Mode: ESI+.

{"spectrumId": "S1", "precursorMz": 833.5193, "precursorCharge": "1+", "mass": [135.115,163.146,184.070,239.235,261.221,265.250,313.271,317.249,335.253,573.488,574.490,575.498,576.498,577.519,578.525,579.534], "I": [3,2,3,8,4,2,7,2,2,100,37,10,3,67,17,2], "ann": ["","","","C16H31O+","","","C19H37O3+","","","C37H65O4+","","C37H67O4+","","C37H69O4+","",""]}
Result: Likely formula C43H77O13P ([M+H]+, ion C43H78O13P+). Class: Glycerophospholipids. Elutes at 8.0 min.

{"spectrumId": "S2", "precursorMz": 881.5146, "precursorCharge": "1+", "mass": [184.065,220.035,283.018,284.023,286.989,305.004,575.503,576.510,599.503,600.508,601.518,603.534,621.486,622.488,877.483,878.480,881.518], "I": [5,5,100,9,25,4,4,7,16,10,5,4,7,3,3,7,41], "ann": ["","","C6H13NaO9P+","","","","","","C39H67O4+","","C39H69O4+","","","","","","C45H79NaO13P+ (precursor)"]}
Result: Likely formula C45H79O13P ([M+Na]+, ion C45H79NaO13P+). Class: Glycerophospholipids. Elutes at 8.1 min.

{"spectrumId": "S3", "precursorMz": 881.5184, "precursorCharge": "1+", "mass": [265.014,283.019,284.017,286.987,575.506,577.521,599.505,600.515,601.522,621.479,878.489,879.485,881.509], "I": [4,100,6,18,16,4,13,10,7,7,7,5,36], "ann": ["","","","","","C37H69O4+","C39H67O4+","","","","","","C45H79NaO13P+ (precursor)"]}
Result: Likely formula C45H79O13P ([M+Na]+, ion C45H79NaO13P+). Class: Glycerophospholipids. Elutes at 7.9 min.

{"spectrumId": "S4", "precursorMz": 837.5476, "precursorCharge": "1+", "mass": [95.085,109.100,123.117,184.072,239.236,240.240,263.235,265.252,313.273,575.504,576.507,577.518,578.523,579.526], "I": [3,2,2,2,7,2,3,4,6,68,29,100,38,9], "ann": ["","","","","C16H31O+","","","C18H33O+","C19H37O3+","C37H67O4+","","C37H69O4+","",""]}
Result: Likely formula C43H81O13P ([M+H]+, ion C43H82O13P+). Elutes at 9.2 min.

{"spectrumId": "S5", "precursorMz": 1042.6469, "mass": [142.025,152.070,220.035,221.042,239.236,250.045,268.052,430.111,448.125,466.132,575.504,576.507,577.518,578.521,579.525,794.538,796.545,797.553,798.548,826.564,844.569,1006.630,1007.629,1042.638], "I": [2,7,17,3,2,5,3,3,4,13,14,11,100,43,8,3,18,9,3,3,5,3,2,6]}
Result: Unassigned. Elutes at 9.1 min.

{"spectrumId": "S6", "precursorMz": 716.5217, "precursorCharge": "1+", "mass": [95.084,137.131,239.237,263.236,306.277,313.271,337.273,575.504,576.506,577.516,578.521,599.501,621.489], "I": [3,3,4,5,6,2,4,100,45,22,5,4,3], "ann": ["","","","C18H31O+","C20H36NO+","","","C37H67O4+ (loss of C2H8NO4P)","","C37H69O4+ (loss of C2H6NO4P)","","",""]}
Result: Level 3: PE 34:2 | C39H74NO8P | [M+H]+. Sum composition; the individual chains are not resolved. Elutes at 9.2 min.

{"spectrumId": "S7", "precursorMz": 859.5313, "precursorCharge": "1+", "mass": [109.100,263.237,265.251,283.018,284.022,337.270,577.517,578.519,579.522,599.503,600.505,601.517,603.534,604.540,806.566,859.530], "I": [2,4,3,100,7,2,15,9,3,47,21,6,16,5,3,21], "ann": ["","","","C6H13NaO9P+","","","","","","C39H67O4+","","","","","","C43H81NaO13P+ (precursor)"]}
Result: Likely formula C43H81O13P ([M+Na]+, ion C43H81NaO13P+). Class: Glycerophospholipids. Elutes at 8.6 min.

{"spectrumId": "S8", "precursorMz": 859.5312, "precursorCharge": "1+", "mass": [184.074,247.241,265.010,265.251,283.018,284.022,339.286,577.518,578.521,579.527,599.504,600.503,601.514,603.535,604.539,806.581,857.517,859.530], "I": [3,2,3,8,100,7,3,15,8,2,13,5,3,57,18,3,2,22], "ann": ["","","","C18H33O+","C6H13NaO9P+","","","","","","C39H67O4+","","","C39H71O4+","","","","C43H81NaO13P+ (precursor)"]}
Result: Likely formula C43H81O13P ([M+Na]+, ion C43H81NaO13P+). Class: Glycerophospholipids. Elutes at 9.1 min.

{"spectrumId": "S9", "precursorMz": 881.5115, "precursorCharge": "1+", "mass": [188.094,283.018,284.028,286.992,305.000,575.503,576.509,577.536,578.527,599.508,600.503,601.507,603.533,621.485,623.496,878.487,881.513], "I": [4,100,5,17,7,8,6,4,4,12,8,5,6,5,4,5,49], "ann": ["","C6H13NaO9P+","","C8H9NaO8P+","","C37H67O4+","","","","C34H73NaO4P+","","","","","","","C45H79NaO13P+ (precursor)"]}
Result: Likely formula C45H79O13P ([M+Na]+, ion C45H79NaO13P+). Class: Glycerophospholipids. Elutes at 8.0 min.

{"spectrumId": "S10", "precursorMz": 740.5257, "precursorCharge": "1+", "mass": [95.085,121.100,135.118,184.072,247.245,263.240,265.250,306.278,307.284,308.292,337.277,339.287,575.502,599.505,600.508,601.518,603.536,604.537], "I": [7,6,3,11,3,4,10,70,12,12,5,7,3,19,14,10,100,26], "ann": ["C7H11+","C9H13+","","C5H15NO4P+","","","C18H33O+","C20H36NO+","","","","C21H39O3+","","","C35H71NO4P+ (loss of C6H4O4)","C39H69O4+ (loss of C2H6NO4P)","C39H71O4+ (loss of C2H4NO4P)",""]}
Result: Composition C41H75NO8P+; not identified further. Class: Glycerophospholipids. Elutes at 9.2 min.

{"spectrumId": "S11", "precursorMz": 857.5152, "precursorCharge": "1+", "mass": [283.018,284.021,575.502,576.509,577.518,578.524,597.489,599.503,603.536,857.515], "I": [100,6,11,7,13,5,3,4,9,19], "ann": ["C6H13NaO9P+","","","","","","","C39H67O4+","C39H71O4+","C43H79NaO13P+ (precursor)"]}
Result: Likely formula C43H79O13P ([M+Na]+, ion C43H79NaO13P+). Elutes at 9.2 min.

{"spectrumId": "S12", "precursorMz": 859.5309, "precursorCharge": "1+", "mass": [265.008,265.252,283.018,284.023,285.021,339.288,575.505,576.506,577.521,578.525,579.528,597.485,599.506,600.509,601.513,603.536,604.539,857.515,859.532], "I": [2,3,100,8,2,2,6,4,7,5,2,2,7,3,2,44,13,13,15], "ann": ["","","C6H13NaO9P+","","","","","","","","","","","","","C39H71O4+","","","C43H81NaO13P+ (precursor)"]}
Result: Likely formula C43H81O13P ([M+Na]+, ion C43H81NaO13P+). Class: Glycerophospholipids. Elutes at 9.2 min.

{"spectrumId": "S13", "precursorMz": 837.5482, "precursorCharge": "1+", "mass": [95.085,135.115,239.237,265.250,313.274,339.287,575.504,576.505,577.518,578.521,579.527], "I": [2,2,6,5,4,2,34,14,100,39,9], "ann": ["","","C16H31O+","C18H33O+","C19H37O3+","","C37H67O4+","","C37H69O4+","",""]}
Result: Likely formula C43H81O13P ([M+H]+, ion C43H82O13P+). Class: Glycerophospholipids. Elutes at 9.1 min.

{"spectrumId": "S14", "precursorMz": 716.5236, "precursorCharge": "1+", "mass": [95.083,109.100,123.115,184.071,239.235,263.238,265.257,282.282,306.279,313.272,575.504,576.507,577.516,578.522,599.506,600.507,621.490], "I": [5,5,3,3,5,3,3,4,7,3,100,44,38,12,10,4,5], "ann": ["","C8H13+","","","C16H31O+","","","","C20H36NO+","","C37H67O4+ (loss of C2H8NO4P)","","C37H69O4+ (loss of C2H6NO4P)","","","",""]}
Result: PE 34:2, C39H74NO8P, [M+H]+; phosphatidylethanolamine by its class-specific fragments. Elutes at 9.2 min.

{"spectrumId": "S15", "precursorMz": 718.5372, "precursorCharge": "1+", "mass": [95.086,120.965,184.073,239.243,265.254,308.296,339.294,577.520,578.523,579.517,599.499,601.503,621.488,622.491], "I": [3,3,10,6,5,7,4,100,38,12,12,3,17,7], "ann": ["","","C5H15NO4P+","","","","","C37H69O4+ (loss of C2H8NO4P)","","","","","C37H68NO4P+•",""]}
Result: Composition C39H77NO8P+; not identified further. Class: Glycerophospholipids. Elutes at 8.9 min.

{"spectrumId": "S16", "precursorMz": 837.5504, "precursorCharge": "1+", "mass": [95.085,239.237,265.252,313.272,573.487,574.493,575.496,576.496,577.519,578.521,579.526,780.560], "I": [2,7,4,3,12,24,9,2,100,44,9,3], "ann": ["","C16H31O+","C18H33O+","","C37H65O4+","C37H66O4+•","","","C37H69O4+","","",""]}
Result: Likely formula C43H81O13P ([M+H]+, ion C43H82O13P+). Class: Glycerophospholipids. Elutes at 8.1 min.

{"spectrumId": "S17", "precursorMz": 740.5195, "precursorCharge": "1+", "mass": [83.085,95.086,109.100,123.116,135.114,137.130,149.131,184.073,247.243,263.239,265.251,306.279,307.281,308.291,337.271,339.285,599.504,600.506,601.514,603.534,604.535], "I": [2,3,3,3,4,3,5,24,2,2,8,9,4,6,5,6,31,13,5,100,20], "ann": ["","","","","","","","","","","","C20H36NO+","","C18H39NNaO+","","C19H40NaO3+","","","C37H70NaO4+ (loss of C2H6NO4P)","",""]}
Result: Composition C39H76NNaO8P+; not identified further. This ion alone may not settle the call. Elutes at 8.8 min.

{"spectrumId": "S18", "precursorMz": 881.5103, "precursorCharge": "1+", "mass": [184.072,263.231,283.018,284.024,286.991,502.322,575.507,576.507,577.516,578.524,597.498,599.501,600.505,603.532,604.538,621.489,879.501,881.513], "I": [4,4,100,6,31,4,7,3,11,4,3,10,5,14,4,4,3,53], "ann": ["","","C6H13NaO9P+","","C8H9NaO8P+","","","","","","","","","","","","","C45H79NaO13P+ (precursor)"]}
Result: Likely formula C45H79O13P ([M+Na]+, ion C45H79NaO13P+). Class: Glycerophospholipids. Elutes at 8.6 min.

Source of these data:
MS platform: maXis
Study design: Untargeted LC-MS/MS metabolomics of commercial candy and confectionery products from the Global FoodOmics project. Each food item is extracted with ethanol and compared across product types; blanks and a standard mix are included.
Run type: blank
Method: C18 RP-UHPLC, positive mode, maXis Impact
Study: GFOP - Food - Plate23 candy complex
